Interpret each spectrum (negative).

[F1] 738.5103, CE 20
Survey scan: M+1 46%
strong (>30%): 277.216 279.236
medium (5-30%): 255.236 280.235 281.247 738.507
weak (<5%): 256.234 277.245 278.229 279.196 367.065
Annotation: Assigned ions: 281.247 C18H33O2-, 279.236 C18H31O2-, 277.216 C18H29O2-, 255.236 C16H31O2-. Lipid: PE 18:2_18:2 (C41H74NO8P, [M-H]-). RT 4.1 min.

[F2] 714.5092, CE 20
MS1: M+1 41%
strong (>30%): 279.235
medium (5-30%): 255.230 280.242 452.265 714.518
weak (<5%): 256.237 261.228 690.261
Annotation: Main product ions: 279.235 C18H31O2-, 255.230 C16H31O2-. C39H73NO8P-; most likely C39H74NO8P as [M-H]-. No structure assigned. Likely class: Glycerophospholipids. RT 4.3 min.

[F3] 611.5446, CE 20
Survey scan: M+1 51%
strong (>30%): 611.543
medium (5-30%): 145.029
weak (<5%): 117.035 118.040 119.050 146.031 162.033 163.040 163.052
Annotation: Main product ions: 163.040 C9H7O3-, 145.029 C9H5O2-, 119.050 C8H7O-, 117.035 C8H5O-. C41H71O3-; most likely C41H72O3 as [M-H]-. No structure assigned. Likely class: Cinnamic acids and derivatives. RT 7.4 min.
Structure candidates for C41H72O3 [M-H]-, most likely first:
  Randilongin, CCCCCCCCCCCCCCCCCCCCCCCCCCCCCCCCOC(=O)C=Cc1ccc(O)cc1 (0.43)
  other (0.57)

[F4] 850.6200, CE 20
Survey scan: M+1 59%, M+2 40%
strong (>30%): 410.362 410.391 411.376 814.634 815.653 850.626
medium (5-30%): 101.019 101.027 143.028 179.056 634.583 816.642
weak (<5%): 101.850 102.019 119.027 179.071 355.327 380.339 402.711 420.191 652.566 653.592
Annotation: Fragments: 814.634 C46H88NO10-, 411.376 C27H52Cl-, 410.362 C25H48NO3-, 179.056 C6H11O6-, 143.028 C7H8ClO-. [M+Cl]- of HexCer 40:1;O4, C46H89NO10. RT 4.8 min.

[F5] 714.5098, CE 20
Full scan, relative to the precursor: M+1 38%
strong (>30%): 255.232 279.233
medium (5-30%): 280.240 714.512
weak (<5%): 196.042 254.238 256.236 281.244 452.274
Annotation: C39H73NO8P-; most likely C39H74NO8P as [M-H]-. No structure assigned. Likely class: Glycerophospholipids. RT 4.2 min.

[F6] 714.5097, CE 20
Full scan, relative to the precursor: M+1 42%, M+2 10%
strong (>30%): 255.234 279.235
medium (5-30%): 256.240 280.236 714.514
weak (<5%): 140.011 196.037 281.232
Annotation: Fragments are those of a phosphatidylethanolamine. Mass fits PE 16:0_18:2, C39H74NO8P, as [M-H]-. RT 4.2 min.

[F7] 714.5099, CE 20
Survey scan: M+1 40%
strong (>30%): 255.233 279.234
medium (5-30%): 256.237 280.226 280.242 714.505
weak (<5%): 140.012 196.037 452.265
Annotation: Assigned ions: 279.234 C18H31O2-, 255.233 C16H31O2-. Lipid: PE 16:0_18:2 (C39H74NO8P, [M-H]-). RT 4.3 min.

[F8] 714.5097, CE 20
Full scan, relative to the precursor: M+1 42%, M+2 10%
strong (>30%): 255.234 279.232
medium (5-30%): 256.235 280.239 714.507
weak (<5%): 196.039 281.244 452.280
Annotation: Assigned ions: 279.232 C18H31O2-, 255.234 C16H31O2-. PE 16:0_18:2, C39H74NO8P, [M-H]-; phosphatidylethanolamine by its class-specific fragments. Chain lengths come from the fragments; sn-positions and double-bond positions are open. RT 4.2 min.

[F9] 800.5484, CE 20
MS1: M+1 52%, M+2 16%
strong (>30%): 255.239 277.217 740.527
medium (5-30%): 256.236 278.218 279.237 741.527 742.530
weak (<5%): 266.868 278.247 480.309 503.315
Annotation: Fragment formulas: 480.309 C23H47NO7P-, 277.217 C18H29O2-. C43H79NO10P-; most likely C42H78NO8P as [M+HCOO]-. No structure assigned. Likely class: Glycerophospholipids. RT 4.0 min.

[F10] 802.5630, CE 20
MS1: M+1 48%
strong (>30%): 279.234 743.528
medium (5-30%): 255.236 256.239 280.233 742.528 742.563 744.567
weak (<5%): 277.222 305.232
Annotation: [M+HCOO]- of PC 34:2, C42H80NO8P. RT 4.3 min.

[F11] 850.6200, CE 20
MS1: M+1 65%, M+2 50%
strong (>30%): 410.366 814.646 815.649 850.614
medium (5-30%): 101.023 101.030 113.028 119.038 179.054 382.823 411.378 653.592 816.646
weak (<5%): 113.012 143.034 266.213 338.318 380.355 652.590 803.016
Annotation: [M+Cl]- of HexCer 40:1;O4, C46H89NO10. RT 4.8 min.

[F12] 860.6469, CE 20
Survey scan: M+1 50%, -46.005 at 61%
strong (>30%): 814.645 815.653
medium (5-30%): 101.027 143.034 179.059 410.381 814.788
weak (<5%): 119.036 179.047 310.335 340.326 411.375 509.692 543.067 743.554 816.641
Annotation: Fragments: 814.645 C46H88NO10-, 410.381 C29H48N-, 143.034 C6H7O4-. The ion is C47H90NO12-. Likely class: Sphingolipids. RT 4.8 min.

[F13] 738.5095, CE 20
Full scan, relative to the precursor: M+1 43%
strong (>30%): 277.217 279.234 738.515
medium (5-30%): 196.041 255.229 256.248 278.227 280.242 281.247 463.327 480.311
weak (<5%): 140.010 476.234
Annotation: Lipid: PE 18:2_18:2 (C41H74NO8P, [M-H]-). RT 4.1 min.

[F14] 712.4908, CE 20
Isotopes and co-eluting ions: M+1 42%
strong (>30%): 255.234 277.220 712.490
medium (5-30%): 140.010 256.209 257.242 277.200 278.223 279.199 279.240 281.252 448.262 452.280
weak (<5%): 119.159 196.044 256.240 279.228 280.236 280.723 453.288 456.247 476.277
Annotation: Main product ions: 279.199 C17H27O3-, 277.220 C18H29O2-, 277.200 C14H29O5-, 255.234 C16H31O2-. [M-H]- of PE 16:0_18:3, C39H72NO8P (rule-based lipid annotation). Chain lengths come from the fragments; sn-positions and double-bond positions are open. RT 4.1 min.

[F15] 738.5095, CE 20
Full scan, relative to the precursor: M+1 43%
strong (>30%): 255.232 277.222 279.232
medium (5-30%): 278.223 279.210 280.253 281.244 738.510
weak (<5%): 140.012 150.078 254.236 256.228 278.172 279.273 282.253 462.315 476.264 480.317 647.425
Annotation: Fragments: 279.232 C18H31O2-, 255.232 C16H31O2-, 150.078 C5H12NO4-. [M-H]- of PE 18:2_18:2, C41H74NO8P (rule-based lipid annotation). RT 4.1 min.

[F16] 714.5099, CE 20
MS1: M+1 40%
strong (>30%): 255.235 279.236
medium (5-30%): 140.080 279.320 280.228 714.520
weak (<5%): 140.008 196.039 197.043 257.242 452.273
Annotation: Assigned ions: 280.228 C17H30NO2-, 279.236 C18H31O2-, 255.235 C16H31O2-. Lipid: PE 16:0_18:2 (C39H74NO8P, [M-H]-). RT 4.3 min.

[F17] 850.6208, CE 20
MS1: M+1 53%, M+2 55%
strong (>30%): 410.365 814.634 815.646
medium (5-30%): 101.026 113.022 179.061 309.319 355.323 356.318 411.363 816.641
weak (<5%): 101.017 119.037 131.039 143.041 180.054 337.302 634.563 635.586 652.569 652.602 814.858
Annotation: Peaks explained: 814.634 C46H88NO10-, 410.365 C25H48NO3-. [M+Cl]- of HexCer 40:1;O4, C46H89NO10. RT 4.8 min.

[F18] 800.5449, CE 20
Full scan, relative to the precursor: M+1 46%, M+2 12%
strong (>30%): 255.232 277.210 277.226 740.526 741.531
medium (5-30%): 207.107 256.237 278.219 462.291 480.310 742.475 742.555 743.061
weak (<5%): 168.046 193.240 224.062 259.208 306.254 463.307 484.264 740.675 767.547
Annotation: Peaks explained: 480.310 C23H47NO7P-, 255.232 C16H31O2-. C43H79NO10P-; most likely C42H78NO8P as [M+HCOO]-. No structure assigned. Likely class: Glycerophospholipids. RT 4.1 min.

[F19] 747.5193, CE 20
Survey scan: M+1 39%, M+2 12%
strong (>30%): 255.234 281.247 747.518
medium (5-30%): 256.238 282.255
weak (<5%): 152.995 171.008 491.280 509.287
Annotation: Peaks explained: 281.247 C18H33O2-, 255.234 C16H31O2-, 152.995 C3H6O5P-. [M-H]- of PG 16:0_18:1, C40H77O10P (rule-based lipid annotation). RT 4.0 min.

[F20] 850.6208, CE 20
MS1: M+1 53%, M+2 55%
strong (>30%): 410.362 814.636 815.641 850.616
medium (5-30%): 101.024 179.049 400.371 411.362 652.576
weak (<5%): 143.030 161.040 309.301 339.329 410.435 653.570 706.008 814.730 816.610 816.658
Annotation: [M+Cl]- of HexCer 40:1;O4, C46H89NO10. RT 4.8 min.

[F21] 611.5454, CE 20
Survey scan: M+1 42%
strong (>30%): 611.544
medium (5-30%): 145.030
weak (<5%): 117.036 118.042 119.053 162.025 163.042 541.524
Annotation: C41H71O3-; most likely C41H72O3 as [M-H]-. No structure assigned. Likely class: Cinnamic acids and derivatives. RT 7.4 min.
Structure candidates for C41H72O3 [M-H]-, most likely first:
  Randilongin, CCCCCCCCCCCCCCCCCCCCCCCCCCCCCCCCOC(=O)C=Cc1ccc(O)cc1 (0.44)
  other (0.56)

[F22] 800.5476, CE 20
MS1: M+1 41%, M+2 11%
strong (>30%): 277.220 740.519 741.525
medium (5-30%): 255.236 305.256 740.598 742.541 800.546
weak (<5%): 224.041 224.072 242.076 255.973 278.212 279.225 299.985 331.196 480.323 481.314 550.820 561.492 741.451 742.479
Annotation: Main product ions: 740.519 C41H75NO8P-, 278.212 C17H28NO2-, 277.220 C18H29O2-. PC 16:0_18:3, C42H78NO8P, [M+HCOO]-; phosphatidylcholine by its class-specific fragments. Double-bond positions are not determined. RT 4.1 min.

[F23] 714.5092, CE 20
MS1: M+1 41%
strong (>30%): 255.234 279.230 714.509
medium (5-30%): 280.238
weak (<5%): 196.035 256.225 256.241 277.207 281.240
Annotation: Fragments: 279.230 C18H31O2-, 255.234 C16H31O2-. Fragments are those of a phosphatidylethanolamine. Mass fits PE 16:0_18:2, C39H74NO8P, as [M-H]-. RT 4.3 min.

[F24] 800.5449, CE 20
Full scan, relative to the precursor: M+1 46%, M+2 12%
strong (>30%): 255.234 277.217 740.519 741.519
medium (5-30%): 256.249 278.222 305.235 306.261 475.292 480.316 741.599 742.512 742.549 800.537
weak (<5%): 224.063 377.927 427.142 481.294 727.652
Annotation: Assigned ions: 740.519 C41H75NO8P-, 277.217 C18H29O2-. Level 3: PC 16:0_18:3 | C42H78NO8P | [M+HCOO]-. RT 4.1 min.

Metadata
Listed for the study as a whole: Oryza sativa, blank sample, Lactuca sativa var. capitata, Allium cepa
Mass spectrometer: Waters Xevo G2 Q-Tof
This injection: tissue: leaf; organism: Laurus nobilis
Data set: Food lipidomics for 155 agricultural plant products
